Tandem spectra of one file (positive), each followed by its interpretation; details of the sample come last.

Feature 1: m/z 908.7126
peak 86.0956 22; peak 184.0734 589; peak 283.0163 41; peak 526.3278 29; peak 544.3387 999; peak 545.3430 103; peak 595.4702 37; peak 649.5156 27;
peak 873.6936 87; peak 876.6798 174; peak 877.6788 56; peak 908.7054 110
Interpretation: The ion is best explained as C53H99NO8P+.
Fragment ions: m/z 184.0734 C5H15NO4P+; m/z 544.3387 C28H51NO7P+; m/z 876.6798 C52H95NO7P+ (loss of CH4O); m/z 908.7054 precursor

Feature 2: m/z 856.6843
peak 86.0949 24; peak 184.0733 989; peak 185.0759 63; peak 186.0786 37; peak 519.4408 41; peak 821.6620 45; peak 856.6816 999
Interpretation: Formula only (level 4): ion C49H95NO8P+; adduct uncertain.
Fragment ions: m/z 184.0733 C5H15NO4P+; m/z 519.4408 C33H59O4+; m/z 856.6816 precursor

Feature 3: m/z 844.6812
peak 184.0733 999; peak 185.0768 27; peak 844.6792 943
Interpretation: [M+H]+ of PC 40:1, C48H94NO8P (rule-based lipid annotation). Only the total of carbons and double bonds is known.
Fragment ions: m/z 184.0733 C5H15NO4P+; m/z 844.6792 precursor

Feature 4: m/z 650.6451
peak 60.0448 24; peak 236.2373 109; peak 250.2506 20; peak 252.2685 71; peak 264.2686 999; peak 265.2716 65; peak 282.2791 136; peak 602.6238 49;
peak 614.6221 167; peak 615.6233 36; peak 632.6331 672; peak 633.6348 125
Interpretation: ceramide; Cer 18:1;O2/24:0; C42H83NO3; [M+H]+. Double-bond positions are not determined.
Fragment ions: m/z 236.2373 C16H30N+; m/z 252.2685 C17H34N+; m/z 264.2686 C18H34N+; m/z 282.2791 C18H36NO+; m/z 602.6238 C41H80NO+ (loss of CH4O2); m/z 614.6221 C42H80NO+ (loss of 2 H2O); m/z 632.6331 C42H82NO2+ (loss of H2O)

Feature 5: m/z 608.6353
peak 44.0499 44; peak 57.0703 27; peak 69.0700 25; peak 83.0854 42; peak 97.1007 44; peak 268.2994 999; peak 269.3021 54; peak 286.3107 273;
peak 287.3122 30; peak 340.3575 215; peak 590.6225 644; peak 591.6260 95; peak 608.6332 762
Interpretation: Ion C40H82NO2+, likely [M+H]+ of C40H81NO2; structure open. Likely class: Fatty Acyls. Estimated probability 0.98.
Chance of each structure for C40H81NO2 [M+H]+: N-[(2S,3R)-3-hydroxyoctadecan-2-yl]docosanamide, CCCCCCCCCCCCCCCCCCCCCC(=O)NC(C)C(O)CCCCCCCCCCCCCCC 0.30; CCCCCCCCCCCCCCCCCCCCCC(=O)NC(CO)CCCCCCCCCCCCCCCC (in silico) 0.05; not listed 0.65
Fragment ions: m/z 44.0499 C2H6N+; m/z 83.0854 C6H11+; m/z 97.1007 C7H13+; m/z 268.2994 C18H38N+; m/z 286.3107 C18H40NO+; m/z 340.3575 C22H46NO+; m/z 590.6225 C40H80NO+ (loss of H2O); m/z 608.6332 precursor

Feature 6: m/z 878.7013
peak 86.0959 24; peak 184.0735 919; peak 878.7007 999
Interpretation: Level 3: PC O-44:5 | C52H96NO7P | [M+H]+. Sum composition; the individual chains are not resolved.
Fragment ions: m/z 184.0735 C5H15NO4P+; m/z 878.7007 precursor

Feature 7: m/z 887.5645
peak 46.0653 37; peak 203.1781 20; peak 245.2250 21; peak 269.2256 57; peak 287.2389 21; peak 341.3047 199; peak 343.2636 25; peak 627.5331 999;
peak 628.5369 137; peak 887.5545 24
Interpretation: Ion C47H84O13P+, likely [M+H]+ of C47H83O13P; structure open. Likely class: Glycerophospholipids. Estimated probability 0.97.
Fragment ions: m/z 269.2256 C20H29+; m/z 341.3047 C21H41O3+; m/z 627.5331 C41H71O4+; m/z 887.5545 precursor

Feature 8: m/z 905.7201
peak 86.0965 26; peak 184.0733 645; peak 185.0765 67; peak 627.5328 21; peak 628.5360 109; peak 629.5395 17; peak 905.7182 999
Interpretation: Not annotated.

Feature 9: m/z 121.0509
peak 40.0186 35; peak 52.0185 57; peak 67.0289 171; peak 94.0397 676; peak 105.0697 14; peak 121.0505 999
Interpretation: Purine, C5H4N4, [M+H]+, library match (level 2). SMILES c1ncc2nc[nH]c2n1. Belongs to Imidazopyrimidines. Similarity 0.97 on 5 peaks.
Fragment ions: m/z 40.0186 C2H2N+ (loss of C3H3N3); m/z 52.0185 C3H2N+ (loss of C2H3N3); m/z 67.0289 C3H3N2+ (loss of C2H2N2); m/z 94.0397 C4H4N3+ (loss of HCN); m/z 121.0505 precursor

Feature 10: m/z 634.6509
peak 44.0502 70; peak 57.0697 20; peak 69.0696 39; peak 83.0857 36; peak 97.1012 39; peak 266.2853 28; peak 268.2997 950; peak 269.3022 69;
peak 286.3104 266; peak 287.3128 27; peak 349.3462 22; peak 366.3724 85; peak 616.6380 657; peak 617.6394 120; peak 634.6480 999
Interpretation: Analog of Cer 42:1;O2; mass difference -15.9949, -O. Likely C42H83NO2, observed as [M+H]+. The link is tentative. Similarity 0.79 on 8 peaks.
Fragment ions: m/z 97.1012 C7H13+; m/z 268.2997 C18H38N+; m/z 286.3104 C18H40NO+; m/z 349.3462 C24H45O+; m/z 366.3724 C24H48NO+; m/z 616.6380 C42H82NO+ (loss of H2O); m/z 634.6480 precursor

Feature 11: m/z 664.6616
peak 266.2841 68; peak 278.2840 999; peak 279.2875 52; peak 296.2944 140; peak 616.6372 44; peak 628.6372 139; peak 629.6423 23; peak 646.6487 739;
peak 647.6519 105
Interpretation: Ion C43H86NO3+, likely [M+H]+ of C43H85NO3; structure open. Likely class: Sphingolipids. Estimated probability 0.96.
Fragment ions: m/z 266.2841 C18H36N+; m/z 278.2840 C19H36N+; m/z 296.2944 C19H38NO+; m/z 616.6372 C42H82NO+ (loss of CH4O2); m/z 628.6372 C43H82NO+ (loss of 2 H2O); m/z 646.6487 C43H84NO2+ (loss of H2O)

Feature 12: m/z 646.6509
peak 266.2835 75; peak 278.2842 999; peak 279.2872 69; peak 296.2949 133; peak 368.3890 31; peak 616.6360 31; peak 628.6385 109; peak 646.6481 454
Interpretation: Composition C43H84NO2+; not identified further. Likely class: Sphingolipids. Estimated probability 0.99.
Fragment ions: m/z 266.2835 C18H36N+; m/z 278.2842 C19H36N+; m/z 296.2949 C19H38NO+; m/z 628.6385 C43H82NO+ (loss of H2O); m/z 646.6481 precursor

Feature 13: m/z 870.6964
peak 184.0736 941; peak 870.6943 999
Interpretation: Ion C50H97NO8P+, likely [M+H]+ of C50H96NO8P; structure open. Likely class: Glycerophospholipids. Estimated probability 0.97.
Fragment ions: m/z 184.0736 C5H15NO4P+; m/z 870.6943 precursor

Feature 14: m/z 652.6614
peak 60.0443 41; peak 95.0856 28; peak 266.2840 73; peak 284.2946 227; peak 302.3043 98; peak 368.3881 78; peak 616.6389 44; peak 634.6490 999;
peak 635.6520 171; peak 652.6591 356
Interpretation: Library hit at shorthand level: Cer 42:0;O2 | C42H85NO3 | [M+H]+. Class: ceramide. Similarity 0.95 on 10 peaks.
Fragment ions: m/z 95.0856 C7H11+; m/z 266.2840 C18H36N+; m/z 284.2946 C18H38NO+; m/z 302.3043 C18H40NO2+; m/z 368.3881 C24H50NO+; m/z 616.6389 C42H82NO+ (loss of 2 H2O); m/z 634.6490 C42H84NO2+ (loss of H2O); m/z 652.6591 precursor

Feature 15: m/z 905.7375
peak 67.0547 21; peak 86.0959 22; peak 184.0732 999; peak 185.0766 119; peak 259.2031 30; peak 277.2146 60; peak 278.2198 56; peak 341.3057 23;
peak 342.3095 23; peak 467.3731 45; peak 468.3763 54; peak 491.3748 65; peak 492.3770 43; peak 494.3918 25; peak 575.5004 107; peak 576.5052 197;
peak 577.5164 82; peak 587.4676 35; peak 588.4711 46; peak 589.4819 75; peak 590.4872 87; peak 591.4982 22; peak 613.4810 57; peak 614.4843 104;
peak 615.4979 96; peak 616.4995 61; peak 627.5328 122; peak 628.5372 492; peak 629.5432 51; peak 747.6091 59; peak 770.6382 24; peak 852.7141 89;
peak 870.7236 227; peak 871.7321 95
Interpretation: Not annotated.

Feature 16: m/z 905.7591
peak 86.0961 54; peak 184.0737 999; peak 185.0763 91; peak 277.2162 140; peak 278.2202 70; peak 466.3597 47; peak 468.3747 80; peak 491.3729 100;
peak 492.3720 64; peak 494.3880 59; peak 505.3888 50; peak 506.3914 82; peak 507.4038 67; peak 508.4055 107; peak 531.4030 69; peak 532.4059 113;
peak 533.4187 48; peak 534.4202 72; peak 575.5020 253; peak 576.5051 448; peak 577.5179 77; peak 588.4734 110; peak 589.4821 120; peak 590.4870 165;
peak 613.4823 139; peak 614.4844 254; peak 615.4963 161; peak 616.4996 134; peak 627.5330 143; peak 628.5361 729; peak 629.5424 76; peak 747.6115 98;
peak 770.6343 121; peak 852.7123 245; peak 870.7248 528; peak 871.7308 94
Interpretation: Unknown.

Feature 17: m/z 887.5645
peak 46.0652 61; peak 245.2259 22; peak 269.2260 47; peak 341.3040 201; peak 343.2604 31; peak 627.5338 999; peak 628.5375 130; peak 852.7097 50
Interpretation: Ion C47H84O13P+, likely [M+H]+ of C47H83O13P; structure open. Likely class: Glycerophospholipids. Estimated probability 0.96.
Fragment ions: m/z 269.2260 C20H29+; m/z 341.3040 C21H41O3+; m/z 627.5338 C41H71O4+

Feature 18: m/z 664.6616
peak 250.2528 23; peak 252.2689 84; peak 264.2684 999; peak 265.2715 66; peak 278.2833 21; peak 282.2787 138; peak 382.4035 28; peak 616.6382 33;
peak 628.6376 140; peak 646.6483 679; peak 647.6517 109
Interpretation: Head-group and chain ions give ceramide: Cer 18:1;O2/25:0, C43H85NO3, [M+H]+.
Fragment ions: m/z 252.2689 C17H34N+; m/z 264.2684 C18H34N+; m/z 282.2787 C18H36NO+; m/z 628.6376 C43H82NO+ (loss of 2 H2O); m/z 646.6483 C43H84NO2+ (loss of H2O)

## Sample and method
Organism or sample type: Homo sapiens
Mass spectrometer: 6545 Q-TOF LC/MS
Dose: 10 uL injection
Title: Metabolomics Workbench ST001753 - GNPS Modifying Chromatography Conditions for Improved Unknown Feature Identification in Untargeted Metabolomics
Keywords: GNPS
